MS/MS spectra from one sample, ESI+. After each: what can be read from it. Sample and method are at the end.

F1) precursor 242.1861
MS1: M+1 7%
84.081 (100, C5H10N+), 225.160 (79, C12H21N2O2+ (NH3 lost)), 141.102 (57, C7H13N2O+), 113.107 (56, C6H13N2+), 85.040 (40, C3H5N2O+), 86.096 (29, C5H12N+), 197.128 (21, C10H17N2O2+ (C2H7N lost)), 129.103 (21)
Call: Ion C12H24N3O2+, likely [M+H]+ of C12H23N3O2; structure open. (p = 0.73). Elutes at 1037 s. Energy setting: 50.
Ranked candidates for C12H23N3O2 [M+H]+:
3-(4-aminobutyl)-6-(2-methylpropyl)piperazine-2,5-dione, CC(C)CC1NC(=O)C(CCCCN)NC1=O: 0.12
3-(4-aminobutyl)-6-[(2S)-butan-2-yl]piperazine-2,5-dione, CCC(C)C1NC(=O)C(CCCCN)NC1=O (in silico): 0.04
other: 0.84

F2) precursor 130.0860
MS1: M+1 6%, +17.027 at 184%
84.081 (100, C5H10N+ (CH2O2 lost)), 130.086 (23, C6H12NO2+ (precursor)), 84.044 (18, C4H6NO+ (C2H6O lost)), 56.049 (4)
Call: The ion is C6H12NO2+. (p = 1.00). Elutes at 1035 s. Energy setting: 50.

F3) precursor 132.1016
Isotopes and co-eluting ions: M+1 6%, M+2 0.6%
86.096 (100, C5H12N+ (CH2O2 lost)), 57.033 (20), 44.049 (14, C2H6N+ (C4H8O2 lost)), 86.060 (7), 58.029 (6), 69.070 (5, C5H9+ (CH5NO2 lost)), 56.049 (5), 43.054 (4, C3H7+ (C3H7NO2 lost))
Call: Level 3: C6H13NO2 | [M+H]+ | Leucine or isomer | CC(C)CC(N)C(=O)O Alternative with the same formula: Norleucine (CCCCC(N)C(=O)O). Elutes at 1035 s. Energy setting: 50.

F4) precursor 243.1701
98.096 (100, C6H12N+), 84.081 (45, C5H10N+), 86.096 (24, C5H12N+), 98.060 (17, C5H8NO+), 70.065 (15, C4H8N+), 84.045 (14, C4H6NO+), 50.081 (13), 133.173 (13)
Call: The ion is C12H23N2O3+. (p = 0.96). Elutes at 1034 s. Energy setting: 50.

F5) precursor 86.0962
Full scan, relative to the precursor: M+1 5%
86.096 (100, C5H12N+ (precursor)), 44.049 (43, C2H6N+ (C3H6 lost)), 69.070 (16, C5H9+ (NH3 lost)), 41.038 (14, C3H5+ (C2H7N lost)), 43.054 (12, C3H7+ (C2H5N lost)), 57.057 (3), 42.034 (2, C2H4N+ (C3H8 lost)), 69.033 (1), 58.065 (1)
Call: The ion is C5H12N+. (p = 1.00). Elutes at 1037 s. Energy setting: 50.

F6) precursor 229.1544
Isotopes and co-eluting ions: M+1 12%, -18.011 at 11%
70.065 (100, C4H8N+)
Call: The ion is C11H21N2O3+. (p = 0.95). Elutes at 1034 s. Energy setting: 50.
Ranked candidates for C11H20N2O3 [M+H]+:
Pro-ile, CCC(C)C(NC(=O)C1CCCN1)C(=O)O: 0.12
other: 0.88

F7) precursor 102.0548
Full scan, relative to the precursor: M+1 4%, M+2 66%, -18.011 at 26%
56.049 (100, C3H6N+ (CH2O2 lost)), 102.055 (9, C4H8NO2+ (precursor)), 84.044 (9, C4H6NO+ (H2O lost)), 76.059 (5), 51.900 (4)
Call: The ion is C4H8NO2+. Class: Carboxylic acids and derivatives. Possibly formed in the source. (p = 1.00). Elutes at 1035 s. Energy setting: 50.

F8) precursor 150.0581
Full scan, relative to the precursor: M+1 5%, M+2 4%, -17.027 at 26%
56.049 (100, C3H6N+ (C2H6O2S lost)), 61.011 (69, C2H5S+ (C3H7NO2 lost)), 104.052 (32, C4H10NS+ (CH2O2 lost)), 133.032 (22, C5H9O2S+ (NH3 lost)), 87.027 (11), 102.055 (9, C4H8NO2+ (CH4S lost)), 103.929 (7), 47.911 (7)
Call: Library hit: Methionine; C5H11NO2S; [M+H]+; CSCCC(N)C(=O)O. (Organic acids and derivatives / Carboxylic acids and derivatives). Elutes at 1034 s. Energy setting: 50.

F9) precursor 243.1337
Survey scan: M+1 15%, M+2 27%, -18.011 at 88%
98.096 (100, C6H12N+), 84.081 (54, C5H10N+), 98.060 (25, C5H8NO+), 84.044 (23, C4H6NO+), 86.096 (17, C5H12N+), 60.900 (14), 126.055 (14, C6H8NO2+), 212.020 (13)
Call: The ion is C11H19N2O4+. (p = 0.99). Elutes at 1037 s. Energy setting: 50.

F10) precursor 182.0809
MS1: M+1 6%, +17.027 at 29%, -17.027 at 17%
136.076 (100, C8H10NO+ tyrosine immonium), 123.044 (85, C7H7O2+ (C2H5NO lost)), 91.054 (76, C7H7+ benzyl/tropylium), 119.049 (62, C8H7O+ (CH5NO2 lost)), 95.050 (49, C6H7O+ (piece *c1ccc(O)cc1)), 48.049 (45)
Call: Putatively Tyrosine (C9H11NO3, [M+H]+): C(c1ccc(O)cc1)C(N)C(=O)O. Compound class: Organic acids and derivatives > Carboxylic acids and derivatives. Elutes at 1035 s. Energy setting: 50.

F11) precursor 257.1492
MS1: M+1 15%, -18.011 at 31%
98.096 (100, C6H12N+), 98.060 (24, C5H8NO+), 84.081 (17, C5H10N+), 70.065 (14, C4H8N+), 93.927 (8), 56.049 (7, C3H6N+), 139.985 (7)
Call: Ion C12H21N2O4+, likely [M+H]+ of C12H20N2O4; structure open. Class: Carboxylic acids and derivatives. (p = 0.74). Elutes at 1037 s. Energy setting: 50.
Ranked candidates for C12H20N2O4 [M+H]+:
CCC(C)C(NC(=O)CN1CCCC1=O)C(=O)O: 0.10
CC(C)CC(NC(=O)C1CCCN1C=O)C(=O)O (in silico): 0.06
CCC(C)C(NC(=O)C1CCCN1C=O)C(=O)O (in silico): 0.05
CC(C)CC(NC(=O)CN1CCCC1=O)C(=O)O: 0.03
other: 0.76

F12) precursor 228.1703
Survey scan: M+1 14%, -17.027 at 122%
211.145 (100, C11H19N2O2+ (NH3 lost)), 84.081 (61, C5H10N+), 72.081 (56, C4H10N+), 127.088 (55), 70.065 (52, C4H8N+), 183.149 (50, C10H19N2O+ (CH3NO lost)), 112.076 (39, C6H10NO+), 85.040 (36, C3H5N2O+), 99.092 (36, C5H11N2+)
Call: The ion is C11H22N3O2+. (p = 0.97). Elutes at 1037 s. Energy setting: 50.

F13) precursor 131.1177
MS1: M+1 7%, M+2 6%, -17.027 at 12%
86.096 (100, C5H12N+ (CH3NO lost)), 85.084 (67), 69.070 (60, C5H9+ (CH6N2O lost)), 114.091 (44, C6H12NO+ (NH3 lost)), 46.029 (32, CH4NO+ (C5H11N lost)), 58.029 (31, C2H4NO+ (C4H11N lost)), 103.054 (24), 131.118 (23, C6H15N2O+ (precursor)), 42.028 (15), 84.081 (14, C5H10N+ (CH5NO lost)), 40.954 (12)
Call: Ion C6H15N2O+, likely [M+H]+ of C6H14N2O; structure open. (p = 0.95). Elutes at 1035 s. Energy setting: 50.
Ranked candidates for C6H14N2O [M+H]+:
N-(5-aminopentyl)formamide, NCCCCCNC=O: 0.45
other: 0.55

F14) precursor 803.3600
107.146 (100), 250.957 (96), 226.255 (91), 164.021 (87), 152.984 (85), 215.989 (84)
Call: Unassigned. Elutes at 1034 s. Energy setting: 50.

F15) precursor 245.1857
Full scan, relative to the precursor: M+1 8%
86.096 (100, C5H12N+), 70.065 (26, C4H8N+), 69.070 (9, C5H9+), 98.060 (7, C5H8NO+), 154.073 (5)
Call: Ion C12H25N2O3+, likely [M+H]+ of C12H24N2O3; structure open. Class: Carboxylic acids and derivatives. (p = 0.98). Elutes at 1037 s. Energy setting: 50.

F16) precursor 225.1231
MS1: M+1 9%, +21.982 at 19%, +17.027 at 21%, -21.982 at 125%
58.065 (100, C3H8N+), 84.044 (65, C4H6NO+), 168.069 (54), 225.126 (34), 111.055 (28, C5H7N2O+), 86.096 (21, C5H12N+)
Call: The ion is C11H17N2O3+. (p = 0.99). Elutes at 1034 s. Energy setting: 50.

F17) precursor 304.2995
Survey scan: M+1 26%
91.054 (100, C7H7+), 58.065 (35, C3H8N+), 304.300 (32, C21H38N+ (precursor)), 212.237 (24, C14H30N+ (C7H8 lost)), 70.065 (9, C4H8N+), 138.114 (4)
Call: The ion is C21H38N+. Class: Benzene and substituted derivatives. (p = 1.00). Elutes at 1034 s. Energy setting: 50.

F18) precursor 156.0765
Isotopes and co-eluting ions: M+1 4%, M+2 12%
110.071 (100, C5H8N3+ histidine immonium), 83.061 (16, C4H7N2+ (piece *Cc1cnc[nH]1)), 95.060 (10, C5H7N2+ (CH3NO2 lost)), 156.077 (10, C6H10N3O2+ (precursor)), 93.045 (9, C5H5N2+ (CH5NO2 lost)), 82.053 (5), 59.921 (4), 72.049 (4)
Call: Level 2: histidine | C6H9N3O2 | [M+H]+ | NC(Cc1cnc[nH]1)C(=O)O. (Organic acids and derivatives > Carboxylic acids and derivatives). Elutes at 1037 s. Energy setting: 50.

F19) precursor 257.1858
98.096 (100, C6H12N+), 98.060 (17, C5H8NO+), 84.081 (16, C5H10N+), 70.065 (13, C4H8N+), 244.781 (8), 99.940 (6)
Call: The ion is C13H25N2O3+. (p = 0.97). Elutes at 1034 s. Energy setting: 50.

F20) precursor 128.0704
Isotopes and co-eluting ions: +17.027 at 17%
82.065 (100, C5H8N+ (CH2O2 lost)), 128.071 (52, C6H10NO2+ (precursor)), 55.054 (40, C4H7+ (C2H3NO2 lost)), 100.076 (36, C5H10NO+ (CO lost)), 70.065 (19, C4H8N+ (C2H2O2 lost))
Call: The ion is C6H10NO2+. (p = 1.00). Elutes at 1036 s. Energy setting: 50.
Ranked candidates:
O=C(O)C1=NCCCC1 as [M+H]+: 0.31
Isoguvacine, O=C(O)C1=CCNCC1 as [M+H]+: 0.07
O=C(O)C1CCC(O)CN1 as [M+H-H2O]+: 0.04
4-Methylene-proline, C=C1CNC(C(=O)O)C1 as [M+H]+: 0.04
other: 0.54

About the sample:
Species: Escherichia coli
Instrument: Thermo Orbitrap Exploris 240
Material: culture supernatant
Time: 4 h
Dose: 4x MIC
Strain: clinical isolate
Study: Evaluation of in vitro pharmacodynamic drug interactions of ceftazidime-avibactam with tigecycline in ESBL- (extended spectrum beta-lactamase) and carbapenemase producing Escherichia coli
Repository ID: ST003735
